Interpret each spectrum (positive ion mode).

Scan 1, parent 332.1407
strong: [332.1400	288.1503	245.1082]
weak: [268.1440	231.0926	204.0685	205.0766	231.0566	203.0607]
Likely formula C17H18FN3O3 ([M+H]+, ion C17H19FN3O3+). Likely class: Quinolines and derivatives. Estimated probability 1.00. Elutes at 3.1 min.
Fragment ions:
332.1400: C17H19FN3O3+ precursor
288.1503: C16H19FN3O+ loss of CO2
268.1440: C16H18N3O+ loss of CHFO2
231.0926: C13H12FN2O+
231.0566: C12H8FN2O2+

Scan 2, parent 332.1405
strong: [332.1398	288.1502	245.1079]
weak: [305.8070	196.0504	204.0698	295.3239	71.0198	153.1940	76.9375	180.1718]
Likely formula C17H18FN3O3 ([M+H]+, ion C17H19FN3O3+). Likely class: Quinolines and derivatives. Estimated probability 0.99. Elutes at 5.0 min.
Fragment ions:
332.1398: C17H19FN3O3+ precursor
288.1502: C16H19FN3O+ loss of CO2
196.0504: C11H6N3O+

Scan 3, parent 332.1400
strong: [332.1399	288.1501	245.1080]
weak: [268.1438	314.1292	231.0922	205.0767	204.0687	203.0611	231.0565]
Composition C17H19FN3O3+; not identified further. Likely class: Quinolines and derivatives. Estimated probability 1.00. Elutes at 2.6 min.
Fragment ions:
332.1399: C17H19FN3O3+ precursor
314.1292: C17H17FN3O2+ loss of H2O
288.1501: C16H19FN3O+ loss of CO2
268.1438: C16H18N3O+ loss of CHFO2
231.0565: C12H8FN2O2+

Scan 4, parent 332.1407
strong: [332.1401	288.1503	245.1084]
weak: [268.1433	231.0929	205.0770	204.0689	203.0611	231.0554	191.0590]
Likely formula C17H18FN3O3 ([M+H]+, ion C17H19FN3O3+). Likely class: Quinolines and derivatives. Estimated probability 1.00. Elutes at 3.8 min.
Fragment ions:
332.1401: C17H19FN3O3+ precursor
288.1503: C16H19FN3O+ loss of CO2
268.1433: C16H18N3O+ loss of CHFO2
245.1084: C14H14FN2O+ loss of C3H5NO2
231.0929: C13H12FN2O+
231.0554: C12H8FN2O2+
205.0770: C11H10FN2O+

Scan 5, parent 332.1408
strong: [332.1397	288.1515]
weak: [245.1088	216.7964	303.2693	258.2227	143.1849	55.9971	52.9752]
Likely formula C17H18FN3O3 ([M+H]+, ion C17H19FN3O3+). Likely class: Quinolines and derivatives. Estimated probability 0.97. Elutes at 6.2 min.
Fragment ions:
332.1397: C17H19FN3O3+ precursor
288.1515: C16H19FN3O+ loss of CO2
245.1088: C14H14FN2O+ loss of C3H5NO2

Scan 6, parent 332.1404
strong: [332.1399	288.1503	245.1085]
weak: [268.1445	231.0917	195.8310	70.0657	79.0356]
Likely formula C17H18FN3O3 ([M+H]+, ion C17H19FN3O3+). Likely class: Quinolines and derivatives. Estimated probability 0.98. Elutes at 4.6 min.
Fragment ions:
332.1399: C17H19FN3O3+ precursor
288.1503: C16H19FN3O+ loss of CO2
245.1085: C14H14FN2O+ loss of C3H5NO2
70.0657: C4H8N+

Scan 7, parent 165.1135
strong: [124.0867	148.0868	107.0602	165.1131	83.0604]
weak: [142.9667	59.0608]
Composition C8H13N4+; not identified further. Estimated probability 1.00. Elutes at 6.8 min.
Fragment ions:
165.1131: C8H13N4+ precursor
148.0868: C8H10N3+ loss of NH3
124.0867: C6H10N3+ loss of C2H3N
107.0602: C6H7N2+ loss of C2H6N2
83.0604: C4H7N2+ loss of C4H6N2
59.0608: C2H7N2+

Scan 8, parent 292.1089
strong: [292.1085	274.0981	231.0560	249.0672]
Likely formula C14H14FN3O3 ([M+H]+, ion C14H15FN3O3+). Estimated probability 0.97. Elutes at 2.5 min.
Fragment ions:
292.1085: C14H15FN3O3+ precursor
274.0981: C14H13FN3O2+ loss of H2O
249.0672: C12H10FN2O3+ loss of C2H5N
231.0560: C12H8FN2O2+ loss of C2H7NO
Possible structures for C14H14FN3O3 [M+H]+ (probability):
O=C(O)c1c[nH]c2cc(N3CCNCC3)c(F)cc2c1=O 26%
other 74%

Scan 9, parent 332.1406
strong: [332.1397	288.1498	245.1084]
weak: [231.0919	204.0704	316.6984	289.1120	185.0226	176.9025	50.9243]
Likely formula C17H18FN3O3 ([M+H]+, ion C17H19FN3O3+). Likely class: Quinolines and derivatives. Estimated probability 0.96. Elutes at 4.8 min.
Fragment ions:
332.1397: C17H19FN3O3+ precursor
288.1498: C16H19FN3O+ loss of CO2
245.1084: C14H14FN2O+ loss of C3H5NO2

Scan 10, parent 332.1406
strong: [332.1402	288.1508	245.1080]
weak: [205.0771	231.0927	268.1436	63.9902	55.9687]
Likely formula C17H18FN3O3 ([M+H]+, ion C17H19FN3O3+). Likely class: Quinolines and derivatives. Estimated probability 0.98. Elutes at 4.4 min.
Fragment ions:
332.1402: C17H19FN3O3+ precursor
288.1508: C16H19FN3O+ loss of CO2
268.1436: C16H18N3O+ loss of CHFO2
231.0927: C13H12FN2O+
205.0771: C11H10FN2O+

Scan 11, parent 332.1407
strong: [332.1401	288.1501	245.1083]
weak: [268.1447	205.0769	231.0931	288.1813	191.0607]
Likely formula C17H18FN3O3 ([M+H]+, ion C17H19FN3O3+). Likely class: Quinolines and derivatives. Estimated probability 0.98. Elutes at 3.9 min.
Fragment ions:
332.1401: C17H19FN3O3+ precursor
288.1501: C16H19FN3O+ loss of CO2
245.1083: C14H14FN2O+ loss of C3H5NO2
231.0931: C13H12FN2O+
205.0769: C11H10FN2O+
191.0607: C10H8FN2O+

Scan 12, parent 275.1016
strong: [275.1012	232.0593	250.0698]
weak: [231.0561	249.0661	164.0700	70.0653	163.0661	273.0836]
Unassigned. Elutes at 2.5 min.

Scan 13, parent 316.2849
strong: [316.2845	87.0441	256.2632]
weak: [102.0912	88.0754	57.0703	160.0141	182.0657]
Likely formula C18H37NO3 ([M+H]+, ion C18H38NO3+). Estimated probability 0.81. Elutes at 6.7 min.
Fragment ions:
316.2845: C18H38NO3+ precursor
256.2632: C16H34NO+ loss of C2H4O2
102.0912: C5H12NO+
88.0754: C4H10NO+
87.0441: C4H7O2+
57.0703: C4H9+
Possible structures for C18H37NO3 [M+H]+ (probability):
2-[dodecyl(2-hydroxyethyl)amino]ethyl acetate, CCCCCCCCCCCCN(CCO)CCOC(C)=O 52%
other 48%

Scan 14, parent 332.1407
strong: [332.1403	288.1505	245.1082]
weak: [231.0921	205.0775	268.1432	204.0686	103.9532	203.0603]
Likely formula C17H18FN3O3 ([M+H]+, ion C17H19FN3O3+). Likely class: Quinolines and derivatives. Estimated probability 1.00. Elutes at 4.3 min.
Fragment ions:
332.1403: C17H19FN3O3+ precursor
288.1505: C16H19FN3O+ loss of CO2
268.1432: C16H18N3O+ loss of CHFO2
205.0775: C11H10FN2O+

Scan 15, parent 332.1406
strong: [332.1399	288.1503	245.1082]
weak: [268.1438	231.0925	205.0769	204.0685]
Likely formula C17H18FN3O3 ([M+H]+, ion C17H19FN3O3+). Likely class: Quinolines and derivatives. Estimated probability 1.00. Elutes at 3.3 min.
Fragment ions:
332.1399: C17H19FN3O3+ precursor
288.1503: C16H19FN3O+ loss of CO2
268.1438: C16H18N3O+ loss of CHFO2
231.0925: C13H12FN2O+
205.0769: C11H10FN2O+

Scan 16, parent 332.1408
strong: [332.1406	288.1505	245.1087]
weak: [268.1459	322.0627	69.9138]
Likely formula C17H18FN3O3 ([M+H]+, ion C17H19FN3O3+). Likely class: Quinolines and derivatives. Estimated probability 0.99. Elutes at 5.3 min.
Fragment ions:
332.1406: C17H19FN3O3+ precursor
288.1505: C16H19FN3O+ loss of CO2
245.1087: C14H14FN2O+ loss of C3H5NO2

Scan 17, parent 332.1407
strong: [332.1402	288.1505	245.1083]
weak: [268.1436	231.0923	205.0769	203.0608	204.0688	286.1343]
Likely formula C17H18FN3O3 ([M+H]+, ion C17H19FN3O3+). Likely class: Quinolines and derivatives. Estimated probability 1.00. Elutes at 3.4 min.
Fragment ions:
332.1402: C17H19FN3O3+ precursor
288.1505: C16H19FN3O+ loss of CO2
286.1343: C16H17FN3O+ loss of CH2O2
268.1436: C16H18N3O+ loss of CHFO2
245.1083: C14H14FN2O+ loss of C3H5NO2
205.0769: C11H10FN2O+

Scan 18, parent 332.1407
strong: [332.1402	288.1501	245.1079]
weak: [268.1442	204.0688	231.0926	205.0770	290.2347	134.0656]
Likely formula C17H18FN3O3 ([M+H]+, ion C17H19FN3O3+). Likely class: Quinolines and derivatives. Estimated probability 0.99. Elutes at 4.1 min.
Fragment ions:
332.1402: C17H19FN3O3+ precursor
288.1501: C16H19FN3O+ loss of CO2
231.0926: C13H12FN2O+
205.0770: C11H10FN2O+

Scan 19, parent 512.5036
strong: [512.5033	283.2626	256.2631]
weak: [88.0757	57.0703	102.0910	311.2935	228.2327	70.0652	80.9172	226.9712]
Composition C32H66NO3+; not identified further. Estimated probability 0.99. Elutes at 6.8 min.
Fragment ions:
512.5033: C32H66NO3+ precursor
311.2935: C20H39O2+
283.2626: C18H35O2+
256.2631: C16H34NO+
228.2327: C14H30NO+
102.0910: C5H12NO+
88.0757: C4H10NO+
70.0652: C4H8N+
57.0703: C4H9+

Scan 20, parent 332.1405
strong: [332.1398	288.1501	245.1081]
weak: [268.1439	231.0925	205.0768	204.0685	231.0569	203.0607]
Likely formula C17H18FN3O3 ([M+H]+, ion C17H19FN3O3+). Estimated probability 1.00. Elutes at 2.9 min.
Fragment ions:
332.1398: C17H19FN3O3+ precursor
288.1501: C16H19FN3O+ loss of CO2
268.1439: C16H18N3O+ loss of CHFO2
231.0569: C12H8FN2O2+

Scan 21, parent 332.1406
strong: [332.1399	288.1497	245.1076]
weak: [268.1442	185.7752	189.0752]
Likely formula C17H18FN3O3 ([M+H]+, ion C17H19FN3O3+). Likely class: Quinolines and derivatives. Estimated probability 1.00. Elutes at 5.1 min.
Fragment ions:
332.1399: C17H19FN3O3+ precursor
288.1497: C16H19FN3O+ loss of CO2
268.1442: C16H18N3O+ loss of CHFO2

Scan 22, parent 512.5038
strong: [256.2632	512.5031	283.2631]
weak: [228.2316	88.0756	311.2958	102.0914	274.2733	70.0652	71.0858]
Composition C32H66NO3+; not identified further. Estimated probability 0.99. Elutes at 6.4 min.
Fragment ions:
512.5031: C32H66NO3+ precursor
283.2631: C18H35O2+
274.2733: C16H36NO2+
256.2632: C16H34NO+
228.2316: C14H30NO+
102.0914: C5H12NO+
88.0756: C4H10NO+
71.0858: C5H11+
70.0652: C4H8N+

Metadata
Instrument: Q Exactive
Preparation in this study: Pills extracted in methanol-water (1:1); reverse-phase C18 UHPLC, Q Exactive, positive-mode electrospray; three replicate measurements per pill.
Sample: drug class: quinolone; treatment: Ciprofloxacin; extract: methanol-water (1:1); method: C18 reverse phase, positive ESI, Q Exactive; material: drug tablet or capsule
Study: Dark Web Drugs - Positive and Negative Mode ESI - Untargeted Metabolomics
